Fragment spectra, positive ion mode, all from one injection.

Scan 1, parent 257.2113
105.0700 10 C8H9+
107.0857 16 C8H11+
109.1013 34 C8H13+
111.0806 10 C7H11O+
111.1170 40 C8H15+
119.0857 13 C9H11+
121.1013 20 C9H13+
123.1169 29 C9H15+
125.0963 18 C8H13O+
125.1327 9 C9H17+
133.1013 36 C10H13+
135.1169 10 C10H15+
137.0963 17 C9H13O+
137.1326 20 C10H17+
139.1119 23 C9H15O+
147.1170 49
149.1327 8
151.1119 36
161.1327 19 C12H17+ (loss of C3H12O3)
165.1276 38
169.1225 8 C10H17O2+ (loss of C5H12O)
177.1640 8 C13H21+ (loss of C2H8O3)
179.1432 9 C12H19O+ (loss of C3H10O2)
179.1796 18 C13H23+ (loss of C2H6O3)
203.1797 100 C15H23+ (loss of 3 H2O)
204.1831 9
221.1903 61 C15H25O+ (loss of 2 H2O)
239.2009 39 C15H27O2+ (loss of H2O)
Call: Likely formula C15H28O3 ([M+H]+, ion C15H29O3+). Eluted at 6.9 min.

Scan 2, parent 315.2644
101.0711 70 C4H9N2O+
102.0743 2
118.0499 1
119.0816 4
123.1168 1
198.2217 28 C13H28N+
199.2250 2
240.2323 1
252.2326 2
279.2434 17 C17H31N2O+ (loss of 2 H2O)
280.2469 2
297.2540 16 C17H33N2O2+ (loss of H2O)
298.2380 100 C17H32NO3+ (loss of NH3)
299.2414 10
315.2645 12 C17H35N2O3+ (precursor)
Call: Likely formula C17H34N2O3 ([M+H]+, ion C17H35N2O3+). Eluted at 5.6 min.
Possible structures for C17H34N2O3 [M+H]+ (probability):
- CCCCCCCCCCCCC(=O)NC(CCN)C(=O)O (in silico), p=0.16
- CC(C)CCCCCCCCCC(=O)NC(CCN)C(=O)O (in silico), p=0.05
- CCC(C)CCCCCCCCC(=O)NC(CCN)C(=O)O (in silico), p=0.03
- something else, p=0.76

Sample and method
Sample origin: Mucilaginibacter sp. OK098
Mass spectrometer: Q Exactive
Material: culture supernatant
Method: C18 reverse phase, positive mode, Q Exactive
Medium: R2A
Strain: Mucilaginibacter sp. OK098
Extract: methanol-water (1:1)
Study: Populus trees 153 microbial isolates
Keywords: Populus tree, Plant-microbiome
